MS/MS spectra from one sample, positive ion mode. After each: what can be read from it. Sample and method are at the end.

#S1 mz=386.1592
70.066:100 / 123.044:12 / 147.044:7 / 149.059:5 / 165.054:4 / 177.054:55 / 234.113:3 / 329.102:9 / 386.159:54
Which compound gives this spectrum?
Level 4: C21H24NO6+. Collision energy 27.5.
Fragment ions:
386.159 precursor
329.102 C18H17O6+
177.054 C10H9O3+
149.059 C9H9O2+
147.044 C9H7O2+
123.044 C7H7O2+
70.066 C4H8N+

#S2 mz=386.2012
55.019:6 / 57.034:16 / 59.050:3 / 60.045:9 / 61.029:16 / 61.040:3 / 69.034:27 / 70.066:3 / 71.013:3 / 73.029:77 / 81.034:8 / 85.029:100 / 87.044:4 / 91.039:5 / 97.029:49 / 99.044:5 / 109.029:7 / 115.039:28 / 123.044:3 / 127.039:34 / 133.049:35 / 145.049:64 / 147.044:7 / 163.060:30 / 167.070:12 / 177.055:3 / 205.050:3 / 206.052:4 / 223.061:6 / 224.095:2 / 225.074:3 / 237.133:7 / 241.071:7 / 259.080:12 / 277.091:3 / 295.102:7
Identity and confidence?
Ion C15H32NO10+, likely [M+NH4]+ of C15H28O10; structure open. Estimated probability 0.98. Collision energy 27.5.
Fragment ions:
237.133 C10H21O6+
167.070 C9H11O3+
163.060 C6H11O5+
147.044 C9H7O2+
145.049 C6H9O4+
133.049 C5H9O4+
127.039 C6H7O3+
115.039 C5H7O3+
109.029 C6H5O2+
99.044 C5H7O2+
97.029 C5H5O2+
91.039 C3H7O3+
87.044 C4H7O2+
85.029 C4H5O2+
81.034 C5H5O+
73.029 C3H5O2+
69.034 C4H5O+
61.029 C2H5O2+
57.034 C3H5O+
55.019 C3H3O+

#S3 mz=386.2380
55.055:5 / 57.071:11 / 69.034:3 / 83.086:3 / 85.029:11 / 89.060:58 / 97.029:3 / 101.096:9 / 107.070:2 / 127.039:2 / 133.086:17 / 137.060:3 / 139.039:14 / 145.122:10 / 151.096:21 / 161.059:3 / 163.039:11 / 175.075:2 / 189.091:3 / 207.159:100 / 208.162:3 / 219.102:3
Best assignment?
Ion C16H36NO9+, likely [M+NH4]+ of C16H32O9; structure open. Likely class: Organooxygen compounds. Estimated probability 0.99. Collision energy 27.5.
Fragment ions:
207.159 C10H23O4+
163.039 C9H7O3+
151.096 C6H15O4+
145.122 C8H17O2+
139.039 C7H7O3+
133.086 C6H13O3+
101.096 C6H13O+
89.060 C4H9O2+
85.029 C4H5O2+
57.071 C4H9+
55.055 C4H7+
Chance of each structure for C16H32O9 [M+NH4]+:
CCCCOCCOCCOCCOC1OC(CO)C(O)C(O)C1O (in silico): 22%
other: 78%

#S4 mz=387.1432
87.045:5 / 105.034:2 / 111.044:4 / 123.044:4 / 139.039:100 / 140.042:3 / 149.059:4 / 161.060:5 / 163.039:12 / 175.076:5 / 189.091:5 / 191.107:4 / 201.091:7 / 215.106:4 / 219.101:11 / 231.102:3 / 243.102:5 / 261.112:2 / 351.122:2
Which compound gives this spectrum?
Ion C21H23O7+, likely [M+H]+ of C21H22O7; structure open. Estimated probability 0.74. Collision energy 27.5.
Fragment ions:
243.102 C15H15O3+
219.101 C13H15O3+
201.091 C13H13O2+
189.091 C12H13O2+
175.076 C11H11O2+
163.039 C9H7O3+
161.060 C10H9O2+
139.039 C7H7O3+
123.044 C7H7O2+
87.045 C4H7O2+

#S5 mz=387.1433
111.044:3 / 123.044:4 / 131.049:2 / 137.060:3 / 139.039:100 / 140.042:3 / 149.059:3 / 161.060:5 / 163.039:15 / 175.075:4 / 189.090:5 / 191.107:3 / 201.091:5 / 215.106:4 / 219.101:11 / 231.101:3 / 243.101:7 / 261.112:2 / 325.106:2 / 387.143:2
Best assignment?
Ion C21H23O7+, likely [M+H]+ of C21H22O7; structure open. Estimated probability 0.74. Collision energy 27.5.
Fragment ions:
387.143 precursor
243.101 C15H15O3+
219.101 C13H15O3+
201.091 C13H13O2+
189.090 C12H13O2+
163.039 C9H7O3+
161.060 C10H9O2+
139.039 C7H7O3+
123.044 C7H7O2+

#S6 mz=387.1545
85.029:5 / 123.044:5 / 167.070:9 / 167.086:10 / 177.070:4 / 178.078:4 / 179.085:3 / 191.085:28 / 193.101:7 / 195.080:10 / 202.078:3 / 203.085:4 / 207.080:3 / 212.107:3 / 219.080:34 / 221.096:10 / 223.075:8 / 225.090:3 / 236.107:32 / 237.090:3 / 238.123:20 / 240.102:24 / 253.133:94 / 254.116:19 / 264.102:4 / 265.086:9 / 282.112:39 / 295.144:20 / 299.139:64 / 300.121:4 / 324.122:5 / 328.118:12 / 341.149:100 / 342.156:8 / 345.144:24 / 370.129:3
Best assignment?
Ion C20H23N2O6+, likely [M+H]+ of C20H22N2O6; structure open. Likely class: Carboxylic acids and derivatives. Estimated probability 0.90. Collision energy 27.5.
Fragment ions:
345.144 C18H21N2O5+
341.149 C19H21N2O4+
328.118 C18H18NO5+
324.122 C19H18NO4+
299.139 C17H19N2O3+
295.144 C18H19N2O2+
282.112 C17H16NO3+
265.086 C17H13O3+
254.116 C13H18O5+•
253.133 C16H17N2O+
240.102 C15H14NO2+
238.123 C16H16NO+
236.107 C16H14NO+
223.075 C15H11O2+
221.096 C16H13O+
219.080 C16H11O+
195.080 C14H11O+
193.101 C15H13+
191.085 C15H11+
167.086 C13H11+
167.070 C9H11O3+
123.044 C7H7O2+
85.029 C4H5O2+

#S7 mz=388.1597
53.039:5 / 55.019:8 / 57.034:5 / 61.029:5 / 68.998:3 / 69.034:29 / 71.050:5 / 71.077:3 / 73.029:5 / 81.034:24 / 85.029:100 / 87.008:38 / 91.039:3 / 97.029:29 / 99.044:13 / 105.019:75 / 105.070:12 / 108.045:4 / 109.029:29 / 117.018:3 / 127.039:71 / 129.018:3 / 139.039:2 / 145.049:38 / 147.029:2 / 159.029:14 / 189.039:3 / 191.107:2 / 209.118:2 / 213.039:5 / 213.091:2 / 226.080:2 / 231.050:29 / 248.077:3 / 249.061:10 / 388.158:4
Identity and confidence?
Ion C17H26NO9+, likely [M+NH4]+ of C17H22O9; structure open. Likely class: Organooxygen compounds. Estimated probability 0.99. Collision energy 27.5.
Fragment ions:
388.158 precursor
249.061 C9H13O8+
231.050 C9H11O7+
213.039 C9H9O6+
159.029 C6H7O5+
145.049 C6H9O4+
127.039 C6H7O3+
109.029 C6H5O2+
105.070 C8H9+
105.019 C3H5O4+
99.044 C5H7O2+
97.029 C5H5O2+
87.008 C3H3O3+
85.029 C4H5O2+
81.034 C5H5O+
73.029 C3H5O2+
71.050 C4H7O+
69.034 C4H5O+
61.029 C2H5O2+
57.034 C3H5O+
55.019 C3H3O+
53.039 C4H5+
Chance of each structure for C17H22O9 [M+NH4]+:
O=C(O)CC(=O)OCC1OC(OCCc2ccccc2)C(O)C(O)C1O (in silico): 15%
other: 85%

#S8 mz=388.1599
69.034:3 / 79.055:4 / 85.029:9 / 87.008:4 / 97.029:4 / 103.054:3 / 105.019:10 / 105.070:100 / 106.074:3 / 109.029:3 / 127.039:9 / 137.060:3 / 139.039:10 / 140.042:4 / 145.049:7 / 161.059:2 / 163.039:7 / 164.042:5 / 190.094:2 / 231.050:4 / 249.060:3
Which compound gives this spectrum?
Ion C17H26NO9+, likely [M+NH4]+ of C17H22O9; structure open. Estimated probability 0.95. Collision energy 27.5.
Fragment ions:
231.050 C9H11O7+
163.039 C9H7O3+
145.049 C6H9O4+
139.039 C7H7O3+
127.039 C6H7O3+
105.070 C8H9+
105.019 C3H5O4+
97.029 C5H5O2+
87.008 C3H3O3+
85.029 C4H5O2+
79.055 C6H7+
Chance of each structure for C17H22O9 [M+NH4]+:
CC(OC1OC(COC(=O)CC(=O)O)C(O)C(O)C1O)c1ccccc1 (in silico): 19%
O=C(O)CC(=O)OCC1OC(OCCc2ccccc2)C(O)C(O)C1O (in silico): 3%
other: 78%

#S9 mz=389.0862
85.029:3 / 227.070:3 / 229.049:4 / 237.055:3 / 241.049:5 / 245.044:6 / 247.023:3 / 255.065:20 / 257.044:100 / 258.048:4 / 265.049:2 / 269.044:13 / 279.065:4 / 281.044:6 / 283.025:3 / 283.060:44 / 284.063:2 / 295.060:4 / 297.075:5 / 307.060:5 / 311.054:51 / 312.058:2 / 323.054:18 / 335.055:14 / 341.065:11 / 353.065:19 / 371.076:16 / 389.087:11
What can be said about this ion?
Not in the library, but it fragments like Neolancerin (O=c1c2cc(O)ccc2oc2cc(O)c(C3OC(CO)C(O)C(O)C3O)c(O)c12) offset by -18.0106 = -H2O. That gives C19H17O9+. Likely change: water lost: an anhydro form, or an in-source dehydration ion of the same compound. The scaffold is a hypothesis. Collision energy 27.5.
Fragment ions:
389.087 precursor
371.076 C19H15O8+
353.065 C19H13O7+
341.065 C18H13O7+
335.055 C19H11O6+
323.054 C18H11O6+
311.054 C17H11O6+
307.060 C18H11O5+
297.075 C17H13O5+
295.060 C17H11O5+
283.060 C16H11O5+
281.044 C16H9O5+
279.065 C17H11O4+
269.044 C15H9O5+
265.049 C16H9O4+
257.044 C14H9O5+
255.065 C15H11O4+
247.023 C12H7O6+
245.044 C13H9O5+
241.049 C14H9O4+
237.055 C15H9O3+
229.049 C13H9O4+
227.070 C14H11O3+
85.029 C4H5O2+

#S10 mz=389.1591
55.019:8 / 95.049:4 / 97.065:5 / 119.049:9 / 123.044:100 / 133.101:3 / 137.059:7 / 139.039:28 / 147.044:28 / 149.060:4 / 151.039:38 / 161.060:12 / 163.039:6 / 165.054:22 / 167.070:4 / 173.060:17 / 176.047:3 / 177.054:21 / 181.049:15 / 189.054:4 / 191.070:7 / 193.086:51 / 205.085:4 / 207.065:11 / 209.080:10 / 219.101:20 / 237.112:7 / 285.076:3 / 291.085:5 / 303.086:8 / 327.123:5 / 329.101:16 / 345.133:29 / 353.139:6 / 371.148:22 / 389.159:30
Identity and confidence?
Ion C21H25O7+, likely [M+H]+ of C21H24O7; structure open. Estimated probability 0.74. Collision energy 27.5.
Fragment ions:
389.159 precursor
371.148 C21H23O6+
353.139 C21H21O5+
345.133 C19H21O6+
329.101 C18H17O6+
327.123 C19H19O5+
303.086 C16H15O6+
237.112 C13H17O4+
219.101 C13H15O3+
209.080 C11H13O4+
207.065 C11H11O4+
193.086 C11H13O3+
191.070 C11H11O3+
181.049 C9H9O4+
177.054 C10H9O3+
173.060 C11H9O2+
167.070 C9H11O3+
165.054 C9H9O3+
163.039 C9H7O3+
161.060 C10H9O2+
151.039 C8H7O3+
147.044 C9H7O2+
139.039 C7H7O3+
137.059 C8H9O2+
123.044 C7H7O2+
119.049 C8H7O+
97.065 C6H9O+
95.049 C6H7O+
55.019 C3H3O+

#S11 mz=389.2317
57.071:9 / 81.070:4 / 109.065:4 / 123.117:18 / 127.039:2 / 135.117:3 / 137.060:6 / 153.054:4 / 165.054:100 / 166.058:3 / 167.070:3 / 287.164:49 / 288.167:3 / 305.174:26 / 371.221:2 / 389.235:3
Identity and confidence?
Composition C23H33O5+; not identified further. Estimated probability 0.98. Collision energy 27.5.
Fragment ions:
389.235 precursor
305.174 C18H25O4+
287.164 C18H23O3+
165.054 C9H9O3+
137.060 C8H9O2+
123.117 C9H15+
81.070 C6H9+
57.071 C4H9+

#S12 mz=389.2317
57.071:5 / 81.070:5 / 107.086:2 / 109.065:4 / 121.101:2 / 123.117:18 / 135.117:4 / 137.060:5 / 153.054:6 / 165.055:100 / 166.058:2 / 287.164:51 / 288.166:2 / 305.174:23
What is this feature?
Composition C23H33O5+; not identified further. Estimated probability 0.98. Collision energy 27.5.
Fragment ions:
305.174 C18H25O4+
287.164 C18H23O3+
165.055 C9H9O3+
153.054 C8H9O3+
137.060 C8H9O2+
123.117 C9H15+
81.070 C6H9+
57.071 C4H9+

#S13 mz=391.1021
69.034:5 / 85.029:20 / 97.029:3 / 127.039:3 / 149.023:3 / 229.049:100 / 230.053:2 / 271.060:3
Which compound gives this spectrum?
Ion C19H19O9+, likely [M+H]+ of C19H18O9; structure open. Estimated probability 0.98. Collision energy 27.5.
Fragment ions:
229.049 C13H9O4+
85.029 C4H5O2+
69.034 C4H5O+
Chance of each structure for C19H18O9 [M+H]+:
O=c1c2cc(OC3OC(CO)C(O)C(O)C3O)ccc2oc2cccc(O)c12: 25%
O=c1c2cc(O)ccc2oc2cccc(OC3OC(CO)C(O)C(O)C3O)c12 (in silico): 5%
other: 70%

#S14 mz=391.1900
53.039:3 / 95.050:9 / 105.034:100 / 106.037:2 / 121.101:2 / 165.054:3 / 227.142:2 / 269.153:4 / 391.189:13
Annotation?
Ion formula probably C25H27O4+. Estimated probability 0.75. Collision energy 27.5.
Fragment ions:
391.189 precursor
269.153 C18H21O2+
105.034 C7H5O+
95.050 C6H7O+

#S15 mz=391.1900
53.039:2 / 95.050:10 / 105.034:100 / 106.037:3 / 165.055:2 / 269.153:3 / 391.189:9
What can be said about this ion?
Ion C25H27O4+, likely [M+H]+ of C25H26O4; structure open. Estimated probability 0.71. Collision energy 27.5.
Fragment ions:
391.189 precursor
105.034 C7H5O+
95.050 C6H7O+
Chance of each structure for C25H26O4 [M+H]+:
CC12CCC3c4c(cc(O)cc4OC(=O)c4ccccc4)CCC3C1CCC2=O: 12%
other: 88%

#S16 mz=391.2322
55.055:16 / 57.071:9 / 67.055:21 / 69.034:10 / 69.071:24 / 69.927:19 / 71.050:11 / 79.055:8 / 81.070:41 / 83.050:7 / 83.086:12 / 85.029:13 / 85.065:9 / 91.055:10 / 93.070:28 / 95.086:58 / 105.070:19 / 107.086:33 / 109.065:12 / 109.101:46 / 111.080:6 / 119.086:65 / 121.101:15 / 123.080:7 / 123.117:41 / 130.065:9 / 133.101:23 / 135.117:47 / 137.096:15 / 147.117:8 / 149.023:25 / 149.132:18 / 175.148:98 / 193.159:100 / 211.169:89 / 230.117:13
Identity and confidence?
Ion C19H35O8+, likely [M+H]+ of C19H34O8; structure open. Estimated probability 0.92. Collision energy 27.5.
Fragment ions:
211.169 C13H23O2+
193.159 C13H21O+
175.148 C13H19+
149.132 C11H17+
149.023 C8H5O3+
147.117 C11H15+
137.096 C9H13O+
135.117 C10H15+
133.101 C10H13+
123.117 C9H15+
123.080 C8H11O+
121.101 C9H13+
119.086 C9H11+
111.080 C7H11O+
109.101 C8H13+
109.065 C7H9O+
107.086 C8H11+
105.070 C8H9+
95.086 C7H11+
93.070 C7H9+
91.055 C7H7+
85.065 C5H9O+
85.029 C4H5O2+
83.086 C6H11+
83.050 C5H7O+
81.070 C6H9+
79.055 C6H7+
71.050 C4H7O+
69.071 C5H9+
69.034 C4H5O+
67.055 C5H7+
57.071 C4H9+
55.055 C4H7+

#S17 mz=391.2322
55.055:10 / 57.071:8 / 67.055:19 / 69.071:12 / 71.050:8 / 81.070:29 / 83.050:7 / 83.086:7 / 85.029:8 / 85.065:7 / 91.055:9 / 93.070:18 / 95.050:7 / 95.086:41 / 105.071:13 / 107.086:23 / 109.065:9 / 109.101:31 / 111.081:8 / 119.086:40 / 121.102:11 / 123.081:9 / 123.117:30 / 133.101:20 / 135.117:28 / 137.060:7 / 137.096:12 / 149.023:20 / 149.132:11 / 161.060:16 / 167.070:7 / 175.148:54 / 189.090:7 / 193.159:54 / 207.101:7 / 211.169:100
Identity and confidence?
Ion C19H35O8+, likely [M+H]+ of C19H34O8; structure open. Estimated probability 0.92. Collision energy 27.5.
Fragment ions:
211.169 C13H23O2+
207.101 C12H15O3+
193.159 C13H21O+
189.090 C12H13O2+
175.148 C13H19+
167.070 C9H11O3+
161.060 C10H9O2+
149.132 C11H17+
149.023 C8H5O3+
137.096 C9H13O+
137.060 C8H9O2+
135.117 C10H15+
133.101 C10H13+
123.117 C9H15+
123.081 C8H11O+
121.102 C9H13+
119.086 C9H11+
111.081 C7H11O+
109.101 C8H13+
109.065 C7H9O+
107.086 C8H11+
105.071 C8H9+
95.086 C7H11+
95.050 C6H7O+
93.070 C7H9+
91.055 C7H7+
85.065 C5H9O+
85.029 C4H5O2+
83.086 C6H11+
83.050 C5H7O+
81.070 C6H9+
71.050 C4H7O+
69.071 C5H9+
67.055 C5H7+
57.071 C4H9+
55.055 C4H7+

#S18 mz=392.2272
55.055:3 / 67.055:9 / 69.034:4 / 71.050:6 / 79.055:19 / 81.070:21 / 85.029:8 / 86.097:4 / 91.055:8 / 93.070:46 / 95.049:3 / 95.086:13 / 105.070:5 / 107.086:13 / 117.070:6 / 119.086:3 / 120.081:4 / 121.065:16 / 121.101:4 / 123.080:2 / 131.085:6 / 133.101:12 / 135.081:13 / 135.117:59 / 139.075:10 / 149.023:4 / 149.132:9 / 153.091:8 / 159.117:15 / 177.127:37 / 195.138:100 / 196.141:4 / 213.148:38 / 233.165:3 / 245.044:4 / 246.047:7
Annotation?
Ion C18H34NO8+, likely [M+NH4]+ of C18H30O8; structure open. Estimated probability 0.97. Collision energy 27.5.
Fragment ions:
213.148 C12H21O3+
195.138 C12H19O2+
177.127 C12H17O+
159.117 C12H15+
153.091 C9H13O2+
149.132 C11H17+
139.075 C8H11O2+
135.117 C10H15+
135.081 C9H11O+
133.101 C10H13+
131.085 C10H11+
121.101 C9H13+
121.065 C8H9O+
117.070 C9H9+
107.086 C8H11+
105.070 C8H9+
95.086 C7H11+
93.070 C7H9+
91.055 C7H7+
85.029 C4H5O2+
81.070 C6H9+
79.055 C6H7+
71.050 C4H7O+
67.055 C5H7+

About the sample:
Species named by the depositors: Hypericum longistylum
Instrument: Q Exactive
Study: Reference metabolome of Hypericum longistylum, several tissues, redundant spectra removed
